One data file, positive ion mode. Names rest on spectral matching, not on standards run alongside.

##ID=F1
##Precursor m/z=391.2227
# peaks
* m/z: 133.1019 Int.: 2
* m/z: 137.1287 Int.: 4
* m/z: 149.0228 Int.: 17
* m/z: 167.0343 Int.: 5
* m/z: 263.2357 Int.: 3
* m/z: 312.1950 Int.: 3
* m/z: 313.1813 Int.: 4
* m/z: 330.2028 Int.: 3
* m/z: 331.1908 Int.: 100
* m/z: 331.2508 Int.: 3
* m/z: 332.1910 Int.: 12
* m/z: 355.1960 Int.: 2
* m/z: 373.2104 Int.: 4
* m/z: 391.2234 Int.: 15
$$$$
Unassigned. Eluted at 353 s.

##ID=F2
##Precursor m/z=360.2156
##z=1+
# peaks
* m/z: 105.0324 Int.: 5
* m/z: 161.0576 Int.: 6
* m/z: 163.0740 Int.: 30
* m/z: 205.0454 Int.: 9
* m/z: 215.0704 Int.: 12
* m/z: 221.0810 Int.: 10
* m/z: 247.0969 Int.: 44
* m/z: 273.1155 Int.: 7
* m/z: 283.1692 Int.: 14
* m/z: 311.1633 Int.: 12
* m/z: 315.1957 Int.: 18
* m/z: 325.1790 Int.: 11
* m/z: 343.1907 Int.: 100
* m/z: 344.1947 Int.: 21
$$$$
Likely formula C21H26O4 ([M+NH4]+, ion C21H30NO4+). Eluted at 357 s.
Peak assignments: 105.0324 C7H5O+ | 163.0740 C10H11O2+ | 215.0704 C13H11O3+ | 221.0810 C12H13O4+ | 283.1692 C19H23O2+ | 311.1633 C20H23O3+ | 315.1957 C20H27O3+ | 325.1790 C21H25O3+ | 343.1907 C21H27O4+

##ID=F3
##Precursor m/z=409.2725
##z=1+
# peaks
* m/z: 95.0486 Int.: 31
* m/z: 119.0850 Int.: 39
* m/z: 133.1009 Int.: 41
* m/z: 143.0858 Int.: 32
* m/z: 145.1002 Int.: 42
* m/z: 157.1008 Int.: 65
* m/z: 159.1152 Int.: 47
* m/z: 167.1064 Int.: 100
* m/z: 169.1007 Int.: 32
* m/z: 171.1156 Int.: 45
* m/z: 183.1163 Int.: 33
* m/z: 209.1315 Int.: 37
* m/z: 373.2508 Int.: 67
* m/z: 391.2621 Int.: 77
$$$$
The ion is C27H37O3+. Eluted at 364 s.
Peak assignments: 95.0486 C6H7O+ | 119.0850 C9H11+ | 143.0858 C11H11+ | 145.1002 C11H13+ | 157.1008 C12H13+ | 167.1064 C10H15O2+ | 169.1007 C13H13+ | 171.1156 C13H15+ | 183.1163 C14H15+ | 209.1315 C16H17+ | 373.2508 C27H33O+ | 391.2621 C27H35O2+

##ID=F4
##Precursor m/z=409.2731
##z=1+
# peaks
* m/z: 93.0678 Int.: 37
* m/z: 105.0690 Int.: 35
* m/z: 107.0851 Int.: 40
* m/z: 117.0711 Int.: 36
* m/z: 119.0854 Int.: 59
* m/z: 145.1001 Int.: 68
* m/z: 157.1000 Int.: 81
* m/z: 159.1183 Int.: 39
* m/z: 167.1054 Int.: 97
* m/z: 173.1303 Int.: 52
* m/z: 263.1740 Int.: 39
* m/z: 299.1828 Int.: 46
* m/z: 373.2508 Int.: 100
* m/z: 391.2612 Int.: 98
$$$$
The ion is C27H37O3+. Eluted at 389 s.
Peak assignments: 105.0690 C8H9+ | 107.0851 C8H11+ | 119.0854 C9H11+ | 145.1001 C11H13+ | 157.1000 C12H13+ | 167.1054 C10H15O2+ | 373.2508 C27H33O+ | 391.2612 C27H35O2+

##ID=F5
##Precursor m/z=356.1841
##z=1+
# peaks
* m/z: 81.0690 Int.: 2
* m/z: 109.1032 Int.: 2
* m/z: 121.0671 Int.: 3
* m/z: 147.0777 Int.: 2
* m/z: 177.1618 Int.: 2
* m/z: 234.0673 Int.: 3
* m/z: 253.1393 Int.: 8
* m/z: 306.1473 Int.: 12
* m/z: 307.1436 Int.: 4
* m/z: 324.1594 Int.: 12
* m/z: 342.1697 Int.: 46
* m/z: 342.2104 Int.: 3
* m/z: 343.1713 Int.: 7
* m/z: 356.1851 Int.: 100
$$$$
The ion is C21H26NO4+. Eluted at 395 s.
Peak assignments: 81.0690 C6H9+ | 306.1473 C20H20NO2+ | 324.1594 C20H22NO3+ | 342.1697 C20H24NO4+ | 356.1851 C21H26NO4+ precursor

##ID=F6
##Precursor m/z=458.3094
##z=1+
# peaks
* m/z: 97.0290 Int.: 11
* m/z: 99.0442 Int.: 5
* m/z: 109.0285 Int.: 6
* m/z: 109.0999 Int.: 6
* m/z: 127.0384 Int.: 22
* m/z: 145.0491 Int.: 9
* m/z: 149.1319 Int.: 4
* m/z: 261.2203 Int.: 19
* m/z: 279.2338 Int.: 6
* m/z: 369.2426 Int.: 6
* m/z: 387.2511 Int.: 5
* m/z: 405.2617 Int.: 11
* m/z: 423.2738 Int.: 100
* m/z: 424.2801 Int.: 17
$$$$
Likely formula C24H40O7 ([M+NH4]+, ion C24H44NO7+). Eluted at 397 s.
Peak assignments: 97.0290 C5H5O2+ | 99.0442 C5H7O2+ | 109.0285 C6H5O2+ | 109.0999 C8H13+ | 127.0384 C6H7O3+ | 145.0491 C6H9O4+ | 261.2203 C18H29O+ | 369.2426 C24H33O3+ | 387.2511 C24H35O4+ | 405.2617 C24H37O5+ | 423.2738 C24H39O6+

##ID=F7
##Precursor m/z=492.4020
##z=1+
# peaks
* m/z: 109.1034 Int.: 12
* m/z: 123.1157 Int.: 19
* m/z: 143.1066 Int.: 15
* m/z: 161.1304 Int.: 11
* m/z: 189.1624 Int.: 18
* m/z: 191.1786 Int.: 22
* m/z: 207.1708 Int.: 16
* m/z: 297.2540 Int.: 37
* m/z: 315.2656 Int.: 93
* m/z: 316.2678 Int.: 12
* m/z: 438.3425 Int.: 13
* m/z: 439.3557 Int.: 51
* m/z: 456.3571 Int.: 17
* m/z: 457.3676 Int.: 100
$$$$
Likely formula C30H50O4 ([M+NH4]+, ion C30H54NO4+). Eluted at 413 s.
Peak assignments: 143.1066 C8H15O2+ | 189.1624 C14H21+ | 191.1786 C14H23+ | 315.2656 C22H35O+ | 439.3557 C30H47O2+ | 456.3571 C30H48O3+• | 457.3676 C30H49O3+

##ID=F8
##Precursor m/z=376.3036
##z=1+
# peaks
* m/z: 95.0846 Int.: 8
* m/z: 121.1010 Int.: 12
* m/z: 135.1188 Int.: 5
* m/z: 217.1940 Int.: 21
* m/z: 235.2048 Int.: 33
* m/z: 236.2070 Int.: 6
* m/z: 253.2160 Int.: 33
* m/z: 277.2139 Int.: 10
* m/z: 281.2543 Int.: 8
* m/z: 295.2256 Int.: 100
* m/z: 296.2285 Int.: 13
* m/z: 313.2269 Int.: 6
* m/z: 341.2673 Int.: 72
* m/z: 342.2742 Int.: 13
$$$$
Likely formula C20H38O5 ([M+NH4]+, ion C20H42NO5+). Likely class: Fatty Acyls. Eluted at 425 s.
Peak assignments: 95.0846 C7H11+ | 277.2139 C18H29O2+ | 295.2256 C18H31O3+ | 341.2673 C20H37O4+

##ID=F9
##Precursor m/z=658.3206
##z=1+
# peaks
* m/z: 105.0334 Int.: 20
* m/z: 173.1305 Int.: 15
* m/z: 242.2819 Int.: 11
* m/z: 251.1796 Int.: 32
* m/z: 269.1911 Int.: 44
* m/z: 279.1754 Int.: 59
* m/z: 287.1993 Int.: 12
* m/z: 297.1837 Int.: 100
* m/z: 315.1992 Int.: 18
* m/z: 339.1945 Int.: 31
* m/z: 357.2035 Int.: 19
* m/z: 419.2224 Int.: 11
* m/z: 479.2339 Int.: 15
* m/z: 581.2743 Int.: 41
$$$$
Likely formula C35H44O11 ([M+NH4]+, ion C35H48NO11+). Eluted at 429 s.
Peak assignments: 105.0334 C7H5O+ | 251.1796 C19H23+ | 287.1993 C19H27O2+ | 297.1837 C20H25O2+ | 339.1945 C22H27O3+ | 357.2035 C22H29O4+ | 479.2339 C21H37NO11+• | 581.2743 C33H41O9+

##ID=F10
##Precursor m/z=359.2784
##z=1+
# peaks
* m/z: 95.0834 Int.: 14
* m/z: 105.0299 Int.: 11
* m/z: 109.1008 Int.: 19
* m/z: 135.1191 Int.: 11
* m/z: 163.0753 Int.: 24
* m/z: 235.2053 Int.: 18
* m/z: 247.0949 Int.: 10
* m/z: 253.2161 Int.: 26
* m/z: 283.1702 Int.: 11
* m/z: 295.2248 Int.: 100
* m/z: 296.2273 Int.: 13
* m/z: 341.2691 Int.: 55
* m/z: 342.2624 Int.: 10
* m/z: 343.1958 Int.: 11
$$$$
The ion is C20H39O5+. Eluted at 431 s.
Ranked candidates for C20H38O5 [M+H]+: ethyl 11-(2-butyl-1,3-dioxolan-2-yl)-3-hydroxyundecanoate, CCCCC1(CCCCCCCCC(O)CC(=O)OCC)OCCO1: 0.09 | ethyl 3-hydroxy-10-(2-pentyl-1,3-dioxolan-2-yl)decanoate, CCCCCC1(CCCCCCCC(O)CC(=O)OCC)OCCO1: 0.05 | ethyl 3-hydroxy-11-(3-propyl-1,4-dioxan-2-yl)undecanoate, CCCC1OCCOC1CCCCCCCCC(O)CC(=O)OCC: 0.05 | something else: 0.81
Peak assignments: 109.1008 C8H13+ | 163.0753 C10H11O2+ | 253.2161 C16H29O2+ | 295.2248 C18H31O3+

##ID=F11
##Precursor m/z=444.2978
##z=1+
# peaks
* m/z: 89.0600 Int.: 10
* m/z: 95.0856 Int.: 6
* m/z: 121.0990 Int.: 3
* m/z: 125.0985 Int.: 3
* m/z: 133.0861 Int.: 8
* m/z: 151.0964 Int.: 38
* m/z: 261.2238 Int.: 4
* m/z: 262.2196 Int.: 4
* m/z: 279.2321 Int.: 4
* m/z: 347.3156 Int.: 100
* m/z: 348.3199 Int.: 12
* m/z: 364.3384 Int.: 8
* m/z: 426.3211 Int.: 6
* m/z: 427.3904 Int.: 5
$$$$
Likely formula C20H42O7S ([M+NH4]+, ion C20H46NO7S+). Likely class: Organic sulfuric acids and derivatives. Eluted at 434 s.
Ranked candidates for C20H42O7S [M+NH4]+: 2-[2-(2-tetradecoxyethoxy)ethoxy]ethyl hydrogen sulfate, CCCCCCCCCCCCCCOCCOCCOCCOS(=O)(=O)O: 0.50 | something else: 0.50
Peak assignments: 89.0600 C4H9O2+ | 95.0856 C7H11+ | 151.0964 C6H15O4+ | 347.3156 C20H43O4+

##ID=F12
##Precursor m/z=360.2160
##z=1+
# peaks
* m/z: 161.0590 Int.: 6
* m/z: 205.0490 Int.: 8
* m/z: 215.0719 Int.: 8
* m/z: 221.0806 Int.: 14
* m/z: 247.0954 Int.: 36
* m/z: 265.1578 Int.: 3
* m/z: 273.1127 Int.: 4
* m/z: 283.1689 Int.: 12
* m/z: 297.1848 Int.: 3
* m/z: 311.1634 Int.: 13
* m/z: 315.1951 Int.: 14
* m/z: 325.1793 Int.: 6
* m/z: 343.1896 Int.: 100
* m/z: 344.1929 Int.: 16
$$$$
Likely formula C21H26O4 ([M+NH4]+, ion C21H30NO4+). Eluted at 450 s.
Peak assignments: 161.0590 C10H9O2+ | 205.0490 C11H9O4+ | 221.0806 C12H13O4+ | 247.0954 C14H15O4+ | 283.1689 C19H23O2+ | 311.1634 C20H23O3+ | 315.1951 C20H27O3+ | 325.1793 C21H25O3+ | 343.1896 C21H27O4+

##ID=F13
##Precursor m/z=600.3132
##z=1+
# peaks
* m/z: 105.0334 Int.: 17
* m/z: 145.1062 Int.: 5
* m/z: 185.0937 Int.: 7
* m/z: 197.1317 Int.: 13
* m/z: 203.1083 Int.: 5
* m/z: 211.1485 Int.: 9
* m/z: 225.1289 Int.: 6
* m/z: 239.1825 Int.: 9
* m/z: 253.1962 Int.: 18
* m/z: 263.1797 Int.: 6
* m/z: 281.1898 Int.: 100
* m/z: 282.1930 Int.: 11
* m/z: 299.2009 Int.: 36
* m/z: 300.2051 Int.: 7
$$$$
Likely formula C33H42O9 ([M+NH4]+, ion C33H46NO9+). Likely class: Prenol lipids. Eluted at 464 s.
Peak assignments: 105.0334 C7H5O+ | 197.1317 C15H17+ | 263.1797 C20H23+ | 281.1898 C20H25O+ | 299.2009 C20H27O2+

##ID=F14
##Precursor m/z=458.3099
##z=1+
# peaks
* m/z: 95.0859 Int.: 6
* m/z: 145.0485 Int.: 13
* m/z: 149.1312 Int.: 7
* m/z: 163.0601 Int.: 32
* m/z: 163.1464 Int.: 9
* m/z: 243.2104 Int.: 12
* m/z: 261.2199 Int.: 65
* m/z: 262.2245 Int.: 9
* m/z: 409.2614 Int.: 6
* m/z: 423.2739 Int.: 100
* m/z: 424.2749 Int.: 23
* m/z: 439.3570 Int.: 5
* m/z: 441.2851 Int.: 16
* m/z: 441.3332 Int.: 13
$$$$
Likely formula C24H40O7 ([M+NH4]+, ion C24H44NO7+). Eluted at 469 s.
Peak assignments: 95.0859 C7H11+ | 145.0485 C6H9O4+ | 163.0601 C6H11O5+ | 243.2104 C18H27+ | 261.2199 C18H29O+ | 423.2739 C24H39O6+ | 441.2851 C24H41O7+

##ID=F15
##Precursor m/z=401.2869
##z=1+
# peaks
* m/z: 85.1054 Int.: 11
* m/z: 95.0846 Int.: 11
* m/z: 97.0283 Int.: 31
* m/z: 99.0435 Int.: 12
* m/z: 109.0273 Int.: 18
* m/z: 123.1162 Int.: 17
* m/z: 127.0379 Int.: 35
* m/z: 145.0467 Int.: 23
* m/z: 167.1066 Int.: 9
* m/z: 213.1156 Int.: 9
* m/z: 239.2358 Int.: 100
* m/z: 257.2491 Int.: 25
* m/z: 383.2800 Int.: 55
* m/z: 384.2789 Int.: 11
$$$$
The ion is C22H41O6+. Eluted at 477 s.
Peak assignments: 95.0846 C7H11+ | 97.0283 C5H5O2+ | 99.0435 C5H7O2+ | 109.0273 C6H5O2+ | 127.0379 C6H7O3+ | 167.1066 C10H15O2+ | 239.2358 C16H31O+

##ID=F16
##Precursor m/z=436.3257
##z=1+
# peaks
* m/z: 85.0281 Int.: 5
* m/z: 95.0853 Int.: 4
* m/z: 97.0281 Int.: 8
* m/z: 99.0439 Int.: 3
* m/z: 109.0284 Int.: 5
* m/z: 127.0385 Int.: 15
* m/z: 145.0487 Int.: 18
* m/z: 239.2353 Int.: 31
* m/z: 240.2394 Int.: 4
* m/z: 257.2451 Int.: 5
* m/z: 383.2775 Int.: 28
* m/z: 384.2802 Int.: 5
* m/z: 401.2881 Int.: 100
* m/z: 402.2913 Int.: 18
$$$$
Likely formula C22H42O7 ([M+NH4]+, ion C22H46NO7+). Eluted at 479 s.
Ranked candidates for C22H42O7 [M+NH4]+: CCCCCCCCCCCCCCCC(=O)OCC1OC(O)C(O)C(O)C1O: 0.15 | something else: 0.85
Peak assignments: 85.0281 C4H5O2+ | 97.0281 C5H5O2+ | 109.0284 C6H5O2+ | 127.0385 C6H7O3+ | 145.0487 C6H9O4+ | 239.2353 C16H31O+ | 383.2775 C22H39O5+ | 401.2881 C22H41O6+

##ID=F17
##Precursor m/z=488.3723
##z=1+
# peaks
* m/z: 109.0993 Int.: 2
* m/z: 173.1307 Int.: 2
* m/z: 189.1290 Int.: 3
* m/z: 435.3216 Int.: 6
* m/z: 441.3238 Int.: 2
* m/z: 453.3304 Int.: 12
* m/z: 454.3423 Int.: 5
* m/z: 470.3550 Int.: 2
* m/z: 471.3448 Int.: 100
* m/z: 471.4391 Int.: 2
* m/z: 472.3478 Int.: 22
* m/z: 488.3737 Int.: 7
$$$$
The ion is C30H50NO4+. Another ion of the same compound would help confirm this. Eluted at 490 s.
Peak assignments: 471.3448 C30H47O4+ | 488.3737 C30H50NO4+ precursor

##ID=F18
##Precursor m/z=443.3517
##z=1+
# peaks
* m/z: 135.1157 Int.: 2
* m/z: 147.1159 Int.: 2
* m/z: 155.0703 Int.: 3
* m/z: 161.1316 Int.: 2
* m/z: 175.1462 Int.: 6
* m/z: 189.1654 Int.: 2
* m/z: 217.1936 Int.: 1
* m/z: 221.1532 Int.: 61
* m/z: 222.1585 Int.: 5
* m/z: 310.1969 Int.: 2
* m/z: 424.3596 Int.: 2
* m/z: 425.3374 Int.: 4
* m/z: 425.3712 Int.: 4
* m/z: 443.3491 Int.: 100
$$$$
The ion is C29H47O3+. Eluted at 497 s.
Peak assignments: 155.0703 C8H11O3+ | 221.1532 C14H21O2+ | 443.3491 C29H47O3+ precursor

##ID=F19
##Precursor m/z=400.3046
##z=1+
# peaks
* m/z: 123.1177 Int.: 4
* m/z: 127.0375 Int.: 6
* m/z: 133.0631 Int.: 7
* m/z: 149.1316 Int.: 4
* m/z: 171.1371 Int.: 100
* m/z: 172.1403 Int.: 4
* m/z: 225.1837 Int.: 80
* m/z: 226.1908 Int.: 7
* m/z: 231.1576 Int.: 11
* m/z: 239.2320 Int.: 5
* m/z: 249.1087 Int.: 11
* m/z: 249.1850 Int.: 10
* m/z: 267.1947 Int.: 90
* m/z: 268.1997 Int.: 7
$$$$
The ion is C22H42NO5+. Likely class: Prenol lipids. Eluted at 502 s.
Ranked candidates for C22H38O5 [M+NH4]+: misoprostol, CCCCC(C)(O)CC=CC1C(O)CC(=O)C1CCCCCCC(=O)OC: 0.07 | 15(R)-15-methyl Prostaglandin F2-alpha methyl ester, CCCCCC(C)(O)C=CC1C(O)CC(O)C1CC=CCCCC(=O)OC: 0.05 | something else: 0.88
Peak assignments: 171.1371 C10H19O2+ | 225.1837 C14H25O2+ | 231.1576 C12H23O4+ | 267.1947 C16H27O3+

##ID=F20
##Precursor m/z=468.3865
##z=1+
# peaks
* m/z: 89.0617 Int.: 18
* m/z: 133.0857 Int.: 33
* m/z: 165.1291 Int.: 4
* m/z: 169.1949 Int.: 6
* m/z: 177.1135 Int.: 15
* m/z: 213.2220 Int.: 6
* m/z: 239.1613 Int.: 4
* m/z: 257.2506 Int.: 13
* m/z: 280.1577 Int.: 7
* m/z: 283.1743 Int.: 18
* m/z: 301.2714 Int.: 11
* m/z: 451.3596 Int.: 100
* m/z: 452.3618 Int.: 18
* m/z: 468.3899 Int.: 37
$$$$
Likely formula C24H50O7 ([M+NH4]+, ion C24H54NO7+). Likely class: Organooxygen compounds. Eluted at 515 s.
Ranked candidates for C24H50O7 [M+NH4]+: Hexaethylene glycol monododecyl ether, CCCCCCCCCCCCOCCOCCOCCOCCOCCOCCO: 0.53 | something else: 0.47
Peak assignments: 169.1949 C12H25+ | 283.1743 C12H27O7+ | 451.3596 C24H51O7+ | 468.3899 C24H54NO7+ precursor

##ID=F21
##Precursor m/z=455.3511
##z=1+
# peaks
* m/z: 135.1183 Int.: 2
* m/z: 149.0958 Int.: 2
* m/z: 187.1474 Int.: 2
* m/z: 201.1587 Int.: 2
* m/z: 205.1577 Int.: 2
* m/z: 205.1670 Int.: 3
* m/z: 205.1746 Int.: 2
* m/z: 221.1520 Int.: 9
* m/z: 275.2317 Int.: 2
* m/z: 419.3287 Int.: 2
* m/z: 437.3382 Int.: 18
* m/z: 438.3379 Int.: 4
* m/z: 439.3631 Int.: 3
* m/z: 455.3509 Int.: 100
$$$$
The ion is C30H47O3+. Eluted at 516 s.
Peak assignments: 149.0958 C10H13O+ | 187.1474 C14H19+ | 205.1577 C14H21O+ | 221.1520 C14H21O2+ | 419.3287 C30H43O+ | 437.3382 C30H45O2+ | 455.3509 C30H47O3+ precursor

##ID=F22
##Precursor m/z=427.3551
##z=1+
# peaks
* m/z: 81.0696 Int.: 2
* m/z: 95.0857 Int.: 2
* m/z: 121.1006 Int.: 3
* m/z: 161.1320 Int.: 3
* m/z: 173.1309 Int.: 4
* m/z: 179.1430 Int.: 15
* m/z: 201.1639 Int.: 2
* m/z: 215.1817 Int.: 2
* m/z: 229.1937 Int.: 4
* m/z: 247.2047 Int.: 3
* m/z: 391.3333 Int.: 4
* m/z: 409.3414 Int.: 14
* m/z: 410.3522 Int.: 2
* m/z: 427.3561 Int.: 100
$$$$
The ion is C29H47O2+. Eluted at 524 s.
Ranked candidates for C29H46O2 [M+H]+: CC(C)=CCCC(C)C1CCC2C3CC=C4C(C)(C)C(O)CCC4(C)C3CC(=O)C12C: 0.14 | CC(C)=CCCC(C)C1CCC2C3C(O)C=C4C(C)(C)C(=O)CCC4(C)C3CCC12C: 0.05 | CC(C)=CCC(O)C(C)C1CCC2C3CC=C4C(C)(C)C(=O)CCC4(C)C3CCC12C: 0.04 | something else: 0.77
Peak assignments: 81.0696 C6H9+ | 95.0857 C7H11+ | 179.1430 C12H19O+ | 201.1639 C15H21+ | 229.1937 C17H25+ | 247.2047 C17H27O+ | 391.3333 C29H43+ | 410.3522 C29H46O+• | 427.3561 C29H47O2+ precursor

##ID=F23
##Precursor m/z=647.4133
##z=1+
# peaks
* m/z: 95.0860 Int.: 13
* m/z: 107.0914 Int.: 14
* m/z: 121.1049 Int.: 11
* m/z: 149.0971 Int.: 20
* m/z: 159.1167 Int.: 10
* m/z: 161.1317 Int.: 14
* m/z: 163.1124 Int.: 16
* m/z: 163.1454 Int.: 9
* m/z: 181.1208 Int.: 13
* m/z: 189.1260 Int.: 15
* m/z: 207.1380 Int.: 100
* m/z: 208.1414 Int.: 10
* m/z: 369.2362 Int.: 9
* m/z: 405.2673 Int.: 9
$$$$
The ion is C37H59O9+. Eluted at 535 s.
Ranked candidates for C37H58O9 [M+H]+: CCC=CCC=CCC=CCCCCCCCC(=O)OCC1OC(OC(C)C=CC2(O)C(C)=CC(=O)CC2(C)C)C(O)C(O)C1O: 0.38 | something else: 0.62
Peak assignments: 95.0860 C7H11+ | 159.1167 C12H15+ | 181.1208 C11H17O2+ | 189.1260 C13H17O+ | 207.1380 C13H19O2+

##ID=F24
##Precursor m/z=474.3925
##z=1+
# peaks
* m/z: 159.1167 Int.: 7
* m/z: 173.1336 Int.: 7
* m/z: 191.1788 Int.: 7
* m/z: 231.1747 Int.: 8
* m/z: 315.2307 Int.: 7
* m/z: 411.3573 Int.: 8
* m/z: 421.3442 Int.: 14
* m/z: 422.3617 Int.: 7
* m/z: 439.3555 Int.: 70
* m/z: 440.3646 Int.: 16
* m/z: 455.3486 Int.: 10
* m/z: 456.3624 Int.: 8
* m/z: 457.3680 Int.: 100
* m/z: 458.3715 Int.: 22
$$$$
Likely formula C30H48O3 ([M+NH4]+, ion C30H52NO3+). Eluted at 538 s.
Peak assignments: 159.1167 C12H15+ | 191.1788 C14H23+ | 315.2307 C21H31O2+ | 421.3442 C30H45O+ | 422.3617 C26H48NO3+ | 439.3555 C30H47O2+ | 440.3646 C30H48O2+• | 457.3680 C30H49O3+

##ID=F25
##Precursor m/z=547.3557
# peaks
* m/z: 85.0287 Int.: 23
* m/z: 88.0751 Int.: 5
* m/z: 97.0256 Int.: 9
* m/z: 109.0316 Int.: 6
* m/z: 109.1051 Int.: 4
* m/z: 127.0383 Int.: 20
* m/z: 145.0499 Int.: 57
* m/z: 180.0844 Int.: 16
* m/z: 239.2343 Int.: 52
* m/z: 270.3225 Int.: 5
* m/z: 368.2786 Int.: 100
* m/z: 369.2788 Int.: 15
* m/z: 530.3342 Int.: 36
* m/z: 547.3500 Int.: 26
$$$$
Unassigned. Eluted at 557 s.

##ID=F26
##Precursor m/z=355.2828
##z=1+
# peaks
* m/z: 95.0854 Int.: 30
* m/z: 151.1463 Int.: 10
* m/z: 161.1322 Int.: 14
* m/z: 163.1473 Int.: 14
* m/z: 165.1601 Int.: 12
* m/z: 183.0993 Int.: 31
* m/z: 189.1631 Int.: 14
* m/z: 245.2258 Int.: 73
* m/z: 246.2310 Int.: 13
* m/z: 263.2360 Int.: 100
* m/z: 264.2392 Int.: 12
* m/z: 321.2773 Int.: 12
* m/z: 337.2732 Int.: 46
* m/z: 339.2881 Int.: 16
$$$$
[M+H]+ of C21H38O4. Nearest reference: MG 18:2; the fit is partial. Belongs to monoacylglycerol. Eluted at 558 s.
Peak assignments: 95.0854 C7H11+ | 163.1473 C12H19+ | 189.1631 C14H21+ | 245.2258 C18H29+ | 263.2360 C18H31O+ | 337.2732 C21H37O3+

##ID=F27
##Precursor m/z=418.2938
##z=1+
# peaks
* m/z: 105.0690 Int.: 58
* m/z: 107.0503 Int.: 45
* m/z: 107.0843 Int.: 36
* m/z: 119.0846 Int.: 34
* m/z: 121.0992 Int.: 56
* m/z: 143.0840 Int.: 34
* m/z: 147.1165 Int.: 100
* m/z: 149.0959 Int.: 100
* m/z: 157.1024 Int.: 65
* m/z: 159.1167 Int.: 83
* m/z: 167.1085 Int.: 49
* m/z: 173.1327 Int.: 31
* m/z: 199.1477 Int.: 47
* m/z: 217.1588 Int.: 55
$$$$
The ion is C25H40NO4+. Eluted at 564 s.
Peak assignments: 105.0690 C8H9+ | 107.0843 C8H11+ | 119.0846 C9H11+ | 143.0840 C11H11+ | 149.0959 C10H13O+ | 159.1167 C12H15+ | 199.1477 C15H19+ | 217.1588 C15H21O+

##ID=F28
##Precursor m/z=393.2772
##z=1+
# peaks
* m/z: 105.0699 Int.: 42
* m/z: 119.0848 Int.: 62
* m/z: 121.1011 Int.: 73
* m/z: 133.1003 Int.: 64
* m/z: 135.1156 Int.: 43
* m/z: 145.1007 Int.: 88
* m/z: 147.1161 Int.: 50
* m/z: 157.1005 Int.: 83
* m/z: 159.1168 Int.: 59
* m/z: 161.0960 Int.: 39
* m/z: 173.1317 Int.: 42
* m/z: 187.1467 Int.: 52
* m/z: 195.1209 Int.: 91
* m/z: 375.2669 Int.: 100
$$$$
The ion is C27H37O2+. Eluted at 565 s.
Peak assignments: 105.0699 C8H9+ | 119.0848 C9H11+ | 145.1007 C11H13+ | 157.1005 C12H13+ | 159.1168 C12H15+ | 161.0960 C11H13O+ | 187.1467 C14H19+ | 375.2669 C27H35O+

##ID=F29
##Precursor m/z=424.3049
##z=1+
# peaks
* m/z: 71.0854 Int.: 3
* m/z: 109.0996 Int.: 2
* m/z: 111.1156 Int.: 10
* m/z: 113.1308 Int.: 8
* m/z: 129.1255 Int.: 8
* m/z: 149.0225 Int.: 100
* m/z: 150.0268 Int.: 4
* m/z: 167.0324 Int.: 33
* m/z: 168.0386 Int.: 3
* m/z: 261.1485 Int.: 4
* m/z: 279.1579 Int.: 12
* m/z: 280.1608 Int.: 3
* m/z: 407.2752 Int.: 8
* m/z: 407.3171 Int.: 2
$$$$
The ion is C24H42NO5+. Another ion of the same compound would help confirm this. Eluted at 573 s.
Peak assignments: 111.1156 C8H15+ | 149.0225 C8H5O3+ | 167.0324 C8H7O4+ | 279.1579 C16H23O4+

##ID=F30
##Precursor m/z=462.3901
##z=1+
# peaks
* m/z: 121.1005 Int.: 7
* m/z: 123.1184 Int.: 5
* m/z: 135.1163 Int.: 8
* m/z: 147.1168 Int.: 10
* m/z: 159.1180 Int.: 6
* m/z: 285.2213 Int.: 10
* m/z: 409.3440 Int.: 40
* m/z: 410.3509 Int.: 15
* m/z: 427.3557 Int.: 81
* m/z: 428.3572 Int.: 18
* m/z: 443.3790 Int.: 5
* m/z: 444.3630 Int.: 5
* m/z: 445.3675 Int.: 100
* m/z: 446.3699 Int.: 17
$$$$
Likely formula C29H48O3 ([M+NH4]+, ion C29H52NO3+). Eluted at 576 s.
Peak assignments: 409.3440 C29H45O+ | 410.3509 C29H46O+• | 427.3557 C29H47O2+ | 445.3675 C29H49O3+

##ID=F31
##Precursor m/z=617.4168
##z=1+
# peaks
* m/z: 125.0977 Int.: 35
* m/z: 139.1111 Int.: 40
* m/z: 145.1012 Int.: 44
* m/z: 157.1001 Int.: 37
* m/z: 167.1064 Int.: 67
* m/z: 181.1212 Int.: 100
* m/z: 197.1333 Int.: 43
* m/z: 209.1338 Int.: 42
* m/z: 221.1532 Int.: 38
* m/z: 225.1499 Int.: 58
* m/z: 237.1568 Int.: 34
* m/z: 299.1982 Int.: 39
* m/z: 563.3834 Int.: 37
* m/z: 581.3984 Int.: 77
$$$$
Likely formula C40H56O5 ([M+H]+, ion C40H57O5+). Likely class: Prenol lipids. Eluted at 578 s.
Peak assignments: 139.1111 C9H15O+ | 145.1012 C11H13+ | 157.1001 C12H13+ | 167.1064 C10H15O2+ | 181.1212 C11H17O2+ | 221.1532 C14H21O2+ | 299.1982 C20H27O2+ | 581.3984 C40H53O3+

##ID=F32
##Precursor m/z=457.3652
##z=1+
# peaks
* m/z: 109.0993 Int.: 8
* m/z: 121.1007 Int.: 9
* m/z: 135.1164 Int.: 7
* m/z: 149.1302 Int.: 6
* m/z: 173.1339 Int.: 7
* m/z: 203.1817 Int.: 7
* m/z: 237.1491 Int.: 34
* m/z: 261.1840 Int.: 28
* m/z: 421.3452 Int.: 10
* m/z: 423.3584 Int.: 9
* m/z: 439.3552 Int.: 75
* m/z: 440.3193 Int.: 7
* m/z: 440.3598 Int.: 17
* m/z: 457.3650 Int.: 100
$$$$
The ion is C30H49O3+. Eluted at 581 s.
Ranked candidates for C30H48O3 [M+H]+: Bryonolic acid, CC1(C(=O)O)CCC2(C)CCC3(C)C4=C(CCC3(C)C2C1)C1(C)CCC(O)C(C)(C)C1CC4: 0.07 | Masticadienolic acid, CC(=CCCC(C)C1CCC2(C)C3=CCC4C(C)(C)C(O)CCC4(C)C3CCC12C)C(=O)O: 0.04 | something else: 0.89
Peak assignments: 261.1840 C17H25O2+ | 421.3452 C30H45O+ | 439.3552 C30H47O2+ | 457.3650 C30H49O3+ precursor

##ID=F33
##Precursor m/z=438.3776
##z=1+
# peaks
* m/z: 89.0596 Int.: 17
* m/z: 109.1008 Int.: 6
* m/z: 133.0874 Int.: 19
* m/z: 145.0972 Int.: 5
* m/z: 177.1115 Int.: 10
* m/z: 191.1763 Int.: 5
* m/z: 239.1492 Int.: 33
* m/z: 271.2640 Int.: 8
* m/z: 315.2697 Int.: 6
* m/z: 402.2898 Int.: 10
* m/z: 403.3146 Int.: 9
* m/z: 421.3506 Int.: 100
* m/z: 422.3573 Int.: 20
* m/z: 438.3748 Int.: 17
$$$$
Likely formula C23H48O6 ([M+NH4]+, ion C23H52NO6+). Likely class: Organooxygen compounds. Eluted at 585 s.
Ranked candidates for C23H48O6 [M+NH4]+: 2-[2-[2-[2-(2-tridecoxyethoxy)ethoxy]ethoxy]ethoxy]ethanol, CCCCCCCCCCCCCOCCOCCOCCOCCOCCO: 0.37 | CCCCCCCCCCC(C)COCCOCCOCCOCCOCCO (in silico): 0.03 | something else: 0.60
Peak assignments: 109.1008 C8H13+ | 239.1492 C10H23O6+ | 421.3506 C23H49O6+ | 438.3748 C23H52NO6+ precursor

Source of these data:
Source given for the study: eudicotyledons
Mass spectrometer: Maxis II q-TOF
Preparation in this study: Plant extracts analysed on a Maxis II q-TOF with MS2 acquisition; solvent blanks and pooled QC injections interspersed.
Study: Various plant parts
